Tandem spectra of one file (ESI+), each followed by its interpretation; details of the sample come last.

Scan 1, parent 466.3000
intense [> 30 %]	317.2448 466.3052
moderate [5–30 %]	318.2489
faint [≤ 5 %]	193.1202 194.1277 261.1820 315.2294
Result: No annotation. Retention time: 6.9 min.

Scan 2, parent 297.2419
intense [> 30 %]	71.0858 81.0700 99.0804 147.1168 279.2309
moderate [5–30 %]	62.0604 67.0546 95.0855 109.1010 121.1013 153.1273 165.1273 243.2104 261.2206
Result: Composition C18H33O3+; not identified further. Confidence 1.00. Retention time: 6.7 min.
Peaks: m/z 67.0546 C5H7+ | m/z 71.0858 C5H11+ | m/z 81.0700 C6H9+ | m/z 95.0855 C7H11+ | m/z 99.0804 C6H11O+ | m/z 109.1010 C8H13+ | m/z 121.1013 C9H13+ | m/z 147.1168 C11H15+ | m/z 153.1273 C10H17O+ | m/z 165.1273 C11H17O+ | m/z 243.2104 C18H27+ | m/z 261.2206 C18H29O+ | m/z 279.2309 C18H31O2+

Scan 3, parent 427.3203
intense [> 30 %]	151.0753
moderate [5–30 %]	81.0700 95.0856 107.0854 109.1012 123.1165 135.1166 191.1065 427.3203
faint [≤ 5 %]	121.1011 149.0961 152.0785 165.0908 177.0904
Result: Composition C28H43O3+; not identified further. Class: Prenol lipids. Confidence 1.00. Retention time: 6.9 min.
Peaks: m/z 81.0700 C6H9+ | m/z 95.0856 C7H11+ | m/z 107.0854 C8H11+ | m/z 109.1012 C8H13+ | m/z 121.1011 C9H13+ | m/z 123.1165 C9H15+ | m/z 135.1166 C10H15+ | m/z 151.0753 C9H11O2+ | m/z 165.0908 C10H13O2+ | m/z 191.1065 C12H15O2+ | m/z 427.3203 precursor

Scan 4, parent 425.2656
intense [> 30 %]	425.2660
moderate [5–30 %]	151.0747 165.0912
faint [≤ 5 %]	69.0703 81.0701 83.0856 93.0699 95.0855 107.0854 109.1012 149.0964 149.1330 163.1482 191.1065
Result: Likely formula C25H38O4 ([M+Na]+, ion C25H38NaO4+). Class: Steroids and steroid derivatives. Another ion of the same compound would help confirm this. Confidence 0.90. Retention time: 6.5 min.
Peaks: m/z 69.0703 C5H9+ | m/z 81.0701 C6H9+ | m/z 83.0856 C6H11+ | m/z 93.0699 C7H9+ | m/z 95.0855 C7H11+ | m/z 107.0854 C8H11+ | m/z 109.1012 C8H13+ | m/z 149.0964 C10H13O+ | m/z 149.1330 C11H17+ | m/z 151.0747 C9H11O2+ | m/z 163.1482 C12H19+ | m/z 165.0912 C10H13O2+ | m/z 191.1065 C12H15O2+ | m/z 425.2660 precursor

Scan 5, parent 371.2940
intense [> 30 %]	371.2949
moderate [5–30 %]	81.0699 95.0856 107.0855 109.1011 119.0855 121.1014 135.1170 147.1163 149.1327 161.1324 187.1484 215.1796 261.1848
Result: Composition C25H39O2+; not identified further. Class: Steroids and steroid derivatives. Confidence 1.00. Retention time: 6.7 min.
Peaks: m/z 81.0699 C6H9+ | m/z 95.0856 C7H11+ | m/z 107.0855 C8H11+ | m/z 109.1011 C8H13+ | m/z 119.0855 C9H11+ | m/z 121.1014 C9H13+ | m/z 135.1170 C10H15+ | m/z 147.1163 C11H15+ | m/z 149.1327 C11H17+ | m/z 161.1324 C12H17+ | m/z 187.1484 C14H19+ | m/z 215.1796 C16H23+ | m/z 261.1848 C17H25O2+ | m/z 371.2949 precursor

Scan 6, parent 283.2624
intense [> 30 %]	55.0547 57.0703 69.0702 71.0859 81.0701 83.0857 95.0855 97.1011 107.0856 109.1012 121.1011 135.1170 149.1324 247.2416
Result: Likely formula C18H34O2 ([M+H]+, ion C18H35O2+). Confidence 0.80. Retention time: 7.0 min.
Peaks: m/z 55.0547 C4H7+ | m/z 57.0703 C4H9+ | m/z 69.0702 C5H9+ | m/z 71.0859 C5H11+ | m/z 81.0701 C6H9+ | m/z 83.0857 C6H11+ | m/z 95.0855 C7H11+ | m/z 97.1011 C7H13+ | m/z 107.0856 C8H11+ | m/z 109.1012 C8H13+ | m/z 121.1011 C9H13+ | m/z 135.1170 C10H15+ | m/z 149.1324 C11H17+ | m/z 247.2416 C18H31+

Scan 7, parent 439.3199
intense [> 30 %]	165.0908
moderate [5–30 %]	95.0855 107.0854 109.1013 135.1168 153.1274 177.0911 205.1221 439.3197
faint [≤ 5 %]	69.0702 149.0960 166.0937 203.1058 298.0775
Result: Composition C29H43O3+; not identified further. Confidence 1.00. Retention time: 6.6 min.
Peaks: m/z 69.0702 C5H9+ | m/z 95.0855 C7H11+ | m/z 107.0854 C8H11+ | m/z 109.1013 C8H13+ | m/z 135.1168 C10H15+ | m/z 149.0960 C10H13O+ | m/z 153.1274 C10H17O+ | m/z 165.0908 C10H13O2+ | m/z 177.0911 C11H13O2+ | m/z 203.1058 C13H15O2+ | m/z 205.1221 C13H17O2+ | m/z 439.3197 precursor

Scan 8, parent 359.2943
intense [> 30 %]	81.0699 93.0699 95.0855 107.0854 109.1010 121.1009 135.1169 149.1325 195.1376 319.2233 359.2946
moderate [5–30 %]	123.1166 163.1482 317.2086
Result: [M+H-H2O]+, C24H40O3, CC(CCC(=O)O)C1CCC2C3CCC4CC(O)CCC4(C)C3CCC12C, Lithocholic acid [level 2]. Class: Lipids and lipid-like molecules > Steroids and steroid derivatives. Retention time: 6.7 min.
Peaks: m/z 81.0699 C6H9+ | m/z 93.0699 C7H9+ | m/z 95.0855 C7H11+ | m/z 107.0854 C8H11+ | m/z 109.1010 C8H13+ | m/z 121.1009 C9H13+ | m/z 123.1166 C9H15+ | m/z 135.1169 C10H15+ | m/z 149.1325 C11H17+ | m/z 163.1482 C12H19+ | m/z 195.1376 C12H19O2+ | m/z 359.2946 precursor

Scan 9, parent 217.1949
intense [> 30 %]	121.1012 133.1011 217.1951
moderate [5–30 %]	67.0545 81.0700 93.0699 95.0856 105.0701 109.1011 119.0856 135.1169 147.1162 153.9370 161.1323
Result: Composition C16H25+; not identified further. Confidence 1.00. Retention time: 6.6 min.
Peaks: m/z 67.0545 C5H7+ | m/z 81.0700 C6H9+ | m/z 93.0699 C7H9+ | m/z 95.0856 C7H11+ | m/z 105.0701 C8H9+ | m/z 109.1011 C8H13+ | m/z 119.0856 C9H11+ | m/z 121.1012 C9H13+ | m/z 133.1011 C10H13+ | m/z 135.1169 C10H15+ | m/z 147.1162 C11H15+ | m/z 161.1323 C12H17+ | m/z 217.1951 precursor

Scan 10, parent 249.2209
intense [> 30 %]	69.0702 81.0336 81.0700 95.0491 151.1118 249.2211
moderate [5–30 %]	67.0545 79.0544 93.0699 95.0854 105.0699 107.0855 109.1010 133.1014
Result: Composition C17H29O+; not identified further. Confidence 0.98. Retention time: 6.6 min.
Peaks: m/z 67.0545 C5H7+ | m/z 69.0702 C5H9+ | m/z 79.0544 C6H7+ | m/z 81.0336 C5H5O+ | m/z 81.0700 C6H9+ | m/z 93.0699 C7H9+ | m/z 95.0491 C6H7O+ | m/z 95.0854 C7H11+ | m/z 105.0699 C8H9+ | m/z 107.0855 C8H11+ | m/z 109.1010 C8H13+ | m/z 133.1014 C10H13+ | m/z 151.1118 C10H15O+ | m/z 249.2211 precursor

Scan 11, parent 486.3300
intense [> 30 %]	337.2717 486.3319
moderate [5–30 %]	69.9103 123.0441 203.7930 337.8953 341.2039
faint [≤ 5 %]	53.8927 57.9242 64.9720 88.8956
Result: No confident match or formula. Retention time: 6.8 min.

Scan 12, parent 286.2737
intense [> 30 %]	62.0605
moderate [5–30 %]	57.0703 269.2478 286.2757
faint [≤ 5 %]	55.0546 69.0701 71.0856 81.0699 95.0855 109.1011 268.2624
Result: [M+H]+, C17H35NO2, CCCCCCCCCCCCCCC(=O)NCCO, Pentadecanoyl Ethanolamide [level 2] Shorthand NAE 15:0. The spectrum does not place double bonds or branches. (Organic nitrogen compounds > Organonitrogen compounds). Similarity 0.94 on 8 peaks. Retention time: 6.8 min.
Peaks: m/z 57.0703 C4H9+ | m/z 62.0605 C2H8NO+ | m/z 69.0701 C5H9+ | m/z 71.0856 C5H11+ | m/z 81.0699 C6H9+ | m/z 95.0855 C7H11+ | m/z 109.1011 C8H13+ | m/z 268.2624 C17H34NO+ | m/z 269.2478 C17H33O2+ | m/z 286.2757 precursor

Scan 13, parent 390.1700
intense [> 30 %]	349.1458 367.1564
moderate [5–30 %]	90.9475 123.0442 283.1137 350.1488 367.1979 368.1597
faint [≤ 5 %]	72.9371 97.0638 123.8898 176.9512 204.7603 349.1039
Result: No annotation. Retention time: 6.6 min.

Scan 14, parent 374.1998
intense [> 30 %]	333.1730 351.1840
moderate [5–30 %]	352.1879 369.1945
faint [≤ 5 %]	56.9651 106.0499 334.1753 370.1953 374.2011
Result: Not annotated. Retention time: 6.6 min.

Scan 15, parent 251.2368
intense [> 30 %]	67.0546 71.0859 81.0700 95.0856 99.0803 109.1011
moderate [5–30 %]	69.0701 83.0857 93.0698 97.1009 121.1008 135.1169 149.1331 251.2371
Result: Composition C17H31O+; not identified further. Confidence 1.00. Retention time: 6.8 min.
Peaks: m/z 67.0546 C5H7+ | m/z 69.0701 C5H9+ | m/z 71.0859 C5H11+ | m/z 81.0700 C6H9+ | m/z 83.0857 C6H11+ | m/z 93.0698 C7H9+ | m/z 95.0856 C7H11+ | m/z 97.1009 C7H13+ | m/z 99.0803 C6H11O+ | m/z 109.1011 C8H13+ | m/z 121.1008 C9H13+ | m/z 135.1169 C10H15+ | m/z 149.1331 C11H17+ | m/z 251.2371 precursor

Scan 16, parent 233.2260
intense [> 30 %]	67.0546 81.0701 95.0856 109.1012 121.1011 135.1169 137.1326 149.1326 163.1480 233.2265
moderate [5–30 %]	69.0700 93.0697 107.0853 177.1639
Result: Composition C17H29+; not identified further. Confidence 1.00. Retention time: 6.8 min.
Peaks: m/z 67.0546 C5H7+ | m/z 69.0700 C5H9+ | m/z 81.0701 C6H9+ | m/z 93.0697 C7H9+ | m/z 95.0856 C7H11+ | m/z 107.0853 C8H11+ | m/z 109.1012 C8H13+ | m/z 121.1011 C9H13+ | m/z 135.1169 C10H15+ | m/z 137.1326 C10H17+ | m/z 149.1326 C11H17+ | m/z 163.1480 C12H19+ | m/z 177.1639 C13H21+ | m/z 233.2265 precursor

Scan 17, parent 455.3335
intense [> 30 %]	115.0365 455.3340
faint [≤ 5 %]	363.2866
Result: Likely formula C24H48O6 ([M+Na]+, ion C24H48NaO6+). Class: Fatty Acyls. Confidence 1.00. Retention time: 7.0 min.
Peaks: m/z 115.0365 C3H8NaO3+ | m/z 363.2866 C21H40NaO3+ | m/z 455.3340 precursor

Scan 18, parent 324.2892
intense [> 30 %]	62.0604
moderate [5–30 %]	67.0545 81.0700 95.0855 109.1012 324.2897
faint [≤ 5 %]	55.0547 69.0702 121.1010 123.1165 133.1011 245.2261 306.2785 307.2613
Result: Lipid NAE 18:2 (C20H37NO2, [M+H]+); chains and positions are not fixed. Confidence 0.99. Retention time: 6.9 min.
Peaks: m/z 62.0604 C2H8NO+ | m/z 67.0545 C5H7+ | m/z 81.0700 C6H9+ | m/z 95.0855 C7H11+ | m/z 109.1012 C8H13+ | m/z 324.2897 precursor

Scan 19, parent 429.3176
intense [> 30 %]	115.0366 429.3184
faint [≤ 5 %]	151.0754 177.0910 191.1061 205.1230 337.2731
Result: Likely formula C22H46O6 ([M+Na]+, ion C22H46NaO6+). Confidence 0.94. Retention time: 6.8 min.
Peaks: m/z 115.0366 C3H8NaO3+ | m/z 151.0754 C9H11O2+ | m/z 337.2731 C21H37O3+ | m/z 429.3184 precursor

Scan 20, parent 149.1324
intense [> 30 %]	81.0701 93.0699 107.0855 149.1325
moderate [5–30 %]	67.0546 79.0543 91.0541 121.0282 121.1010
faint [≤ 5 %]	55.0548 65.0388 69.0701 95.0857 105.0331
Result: Composition C11H17+; not identified further. Confidence 1.00. Retention time: 7.0 min.
Peaks: m/z 55.0548 C4H7+ | m/z 65.0388 C5H5+ | m/z 67.0546 C5H7+ | m/z 69.0701 C5H9+ | m/z 79.0543 C6H7+ | m/z 81.0701 C6H9+ | m/z 91.0541 C7H7+ | m/z 93.0699 C7H9+ | m/z 95.0857 C7H11+ | m/z 107.0855 C8H11+ | m/z 121.1010 C9H13+ | m/z 149.1325 precursor

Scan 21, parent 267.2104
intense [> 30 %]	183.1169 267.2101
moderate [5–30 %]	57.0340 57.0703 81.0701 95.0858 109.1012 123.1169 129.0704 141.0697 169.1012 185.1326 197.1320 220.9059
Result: Composition C20H27+; not identified further. Confidence 0.98. Retention time: 6.6 min.
Peaks: m/z 57.0703 C4H9+ | m/z 81.0701 C6H9+ | m/z 95.0858 C7H11+ | m/z 109.1012 C8H13+ | m/z 123.1169 C9H15+ | m/z 129.0704 C10H9+ | m/z 141.0697 C11H9+ | m/z 169.1012 C13H13+ | m/z 183.1169 C14H15+ | m/z 185.1326 C14H17+ | m/z 197.1320 C15H17+ | m/z 267.2101 precursor

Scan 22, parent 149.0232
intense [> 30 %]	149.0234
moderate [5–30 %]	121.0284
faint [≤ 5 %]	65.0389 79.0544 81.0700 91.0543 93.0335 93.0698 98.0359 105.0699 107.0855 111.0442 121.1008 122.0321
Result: Composition C8H5O3+; not identified further. Possibly formed in the source. Confidence 1.00. Retention time: 6.7 min.
Peaks: m/z 65.0389 C5H5+ | m/z 93.0335 C6H5O+ | m/z 121.0284 C7H5O2+ | m/z 149.0234 precursor

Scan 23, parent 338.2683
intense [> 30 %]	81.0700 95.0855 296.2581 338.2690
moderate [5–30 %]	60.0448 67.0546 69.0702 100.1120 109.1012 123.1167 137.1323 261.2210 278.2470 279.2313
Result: Composition C20H36NO3+; not identified further. Confidence 1.00. Retention time: 6.8 min.
Peaks: m/z 60.0448 C2H6NO+ | m/z 67.0546 C5H7+ | m/z 69.0702 C5H9+ | m/z 81.0700 C6H9+ | m/z 95.0855 C7H11+ | m/z 100.1120 C6H14N+ | m/z 109.1012 C8H13+ | m/z 123.1167 C9H15+ | m/z 137.1323 C10H17+ | m/z 261.2210 C18H29O+ | m/z 278.2470 C18H32NO+ | m/z 279.2313 C18H31O2+ | m/z 296.2581 C18H34NO2+ | m/z 338.2690 precursor

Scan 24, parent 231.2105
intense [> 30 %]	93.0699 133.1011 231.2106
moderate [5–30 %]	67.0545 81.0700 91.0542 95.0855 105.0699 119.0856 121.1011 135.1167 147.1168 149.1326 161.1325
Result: Composition C17H27+; not identified further. Confidence 1.00. Retention time: 6.6 min.
Peaks: m/z 67.0545 C5H7+ | m/z 81.0700 C6H9+ | m/z 91.0542 C7H7+ | m/z 93.0699 C7H9+ | m/z 95.0855 C7H11+ | m/z 105.0699 C8H9+ | m/z 119.0856 C9H11+ | m/z 121.1011 C9H13+ | m/z 133.1011 C10H13+ | m/z 135.1167 C10H15+ | m/z 147.1168 C11H15+ | m/z 149.1326 C11H17+ | m/z 161.1325 C12H17+ | m/z 231.2106 precursor

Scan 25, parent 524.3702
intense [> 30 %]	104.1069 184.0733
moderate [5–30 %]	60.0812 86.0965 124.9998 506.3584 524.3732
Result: LPC 18:0, C26H54NO7P, [M+H]+; lysophosphatidylcholine by its class-specific fragments. The spectrum gives chain length, not branching or attachment site. Retention time: 6.9 min.
Peaks: m/z 60.0812 C3H10N+ | m/z 86.0965 C5H12N+ | m/z 104.1069 C5H14NO+ | m/z 124.9998 C2H6O4P+ | m/z 184.0733 C5H15NO4P+ | m/z 506.3584 C26H53NO6P+ | m/z 524.3732 precursor

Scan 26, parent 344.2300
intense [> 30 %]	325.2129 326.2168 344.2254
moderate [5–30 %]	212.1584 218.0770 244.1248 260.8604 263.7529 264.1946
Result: No confident match or formula. Retention time: 6.6 min.

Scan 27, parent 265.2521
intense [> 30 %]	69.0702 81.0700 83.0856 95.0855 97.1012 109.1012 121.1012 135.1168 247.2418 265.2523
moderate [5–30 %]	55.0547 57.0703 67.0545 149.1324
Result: Composition C18H33O+; not identified further. Class: Fatty Acyls. Confidence 1.00. Retention time: 6.9 min.
Peaks: m/z 55.0547 C4H7+ | m/z 57.0703 C4H9+ | m/z 67.0545 C5H7+ | m/z 69.0702 C5H9+ | m/z 81.0700 C6H9+ | m/z 83.0856 C6H11+ | m/z 95.0855 C7H11+ | m/z 97.1012 C7H13+ | m/z 109.1012 C8H13+ | m/z 121.1012 C9H13+ | m/z 135.1168 C10H15+ | m/z 149.1324 C11H17+ | m/z 247.2418 C18H31+ | m/z 265.2523 precursor

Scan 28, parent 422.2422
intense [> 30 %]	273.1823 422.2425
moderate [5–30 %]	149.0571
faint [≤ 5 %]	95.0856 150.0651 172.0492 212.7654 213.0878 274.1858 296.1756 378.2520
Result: No confident match or formula. Retention time: 6.9 min.

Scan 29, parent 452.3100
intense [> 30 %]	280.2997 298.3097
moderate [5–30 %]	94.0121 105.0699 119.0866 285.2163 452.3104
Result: No annotation. Retention time: 6.7 min.

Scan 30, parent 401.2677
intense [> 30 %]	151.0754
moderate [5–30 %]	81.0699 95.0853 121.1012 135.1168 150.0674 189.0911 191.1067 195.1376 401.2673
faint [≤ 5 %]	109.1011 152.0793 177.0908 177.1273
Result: Composition C25H37O4+; not identified further. Class: Prenol lipids. Confidence 1.00. Retention time: 6.8 min.
Peaks: m/z 81.0699 C6H9+ | m/z 95.0853 C7H11+ | m/z 109.1011 C8H13+ | m/z 121.1012 C9H13+ | m/z 135.1168 C10H15+ | m/z 151.0754 C9H11O2+ | m/z 177.0908 C11H13O2+ | m/z 177.1273 C12H17O+ | m/z 189.0911 C12H13O2+ | m/z 191.1067 C12H15O2+ | m/z 195.1376 C12H19O2+ | m/z 401.2673 precursor

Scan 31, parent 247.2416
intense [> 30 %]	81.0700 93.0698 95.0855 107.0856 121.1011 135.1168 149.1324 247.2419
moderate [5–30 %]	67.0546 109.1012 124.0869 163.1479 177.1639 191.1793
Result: Composition C18H31+; not identified further. Confidence 1.00. Retention time: 6.9 min.
Peaks: m/z 67.0546 C5H7+ | m/z 81.0700 C6H9+ | m/z 93.0698 C7H9+ | m/z 95.0855 C7H11+ | m/z 107.0856 C8H11+ | m/z 109.1012 C8H13+ | m/z 121.1011 C9H13+ | m/z 135.1168 C10H15+ | m/z 149.1324 C11H17+ | m/z 163.1479 C12H19+ | m/z 177.1639 C13H21+ | m/z 191.1793 C14H23+ | m/z 247.2419 precursor

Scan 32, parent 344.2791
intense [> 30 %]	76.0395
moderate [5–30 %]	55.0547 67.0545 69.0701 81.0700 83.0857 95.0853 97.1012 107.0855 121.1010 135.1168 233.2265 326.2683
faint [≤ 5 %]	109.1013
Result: Composition C19H38NO4+; not identified further. Class: Carboxylic acids and derivatives. Confidence 1.00. Retention time: 6.7 min.
Peaks: m/z 55.0547 C4H7+ | m/z 67.0545 C5H7+ | m/z 69.0701 C5H9+ | m/z 76.0395 C2H6NO2+ | m/z 81.0700 C6H9+ | m/z 83.0857 C6H11+ | m/z 95.0853 C7H11+ | m/z 97.1012 C7H13+ | m/z 107.0855 C8H11+ | m/z 109.1013 C8H13+ | m/z 121.1010 C9H13+ | m/z 135.1168 C10H15+ | m/z 233.2265 C17H29+ | m/z 326.2683 C19H36NO3+

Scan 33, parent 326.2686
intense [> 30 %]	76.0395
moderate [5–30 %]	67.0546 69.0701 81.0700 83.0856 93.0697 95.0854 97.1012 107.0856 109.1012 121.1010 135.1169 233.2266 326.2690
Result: Composition C19H36NO3+; not identified further. Class: Carboxylic acids and derivatives. Confidence 1.00. Retention time: 6.8 min.
Peaks: m/z 67.0546 C5H7+ | m/z 69.0701 C5H9+ | m/z 76.0395 C2H6NO2+ | m/z 81.0700 C6H9+ | m/z 83.0856 C6H11+ | m/z 93.0697 C7H9+ | m/z 95.0854 C7H11+ | m/z 97.1012 C7H13+ | m/z 107.0856 C8H11+ | m/z 109.1012 C8H13+ | m/z 121.1010 C9H13+ | m/z 135.1169 C10H15+ | m/z 233.2266 C17H29+ | m/z 326.2690 precursor

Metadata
Sample origin: Homo sapiens
Instrument: Q Exactive
Study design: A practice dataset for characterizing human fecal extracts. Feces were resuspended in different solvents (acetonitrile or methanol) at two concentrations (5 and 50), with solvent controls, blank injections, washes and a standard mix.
Preparation in this study: Fecal samples resuspended in 5 or 50 percent ACN or MeOH; Q Exactive LC-MS/MS.
Run details: extract: 5% methanol; material: feces
Dataset: Fecal characterization test dataset
Tags: feces
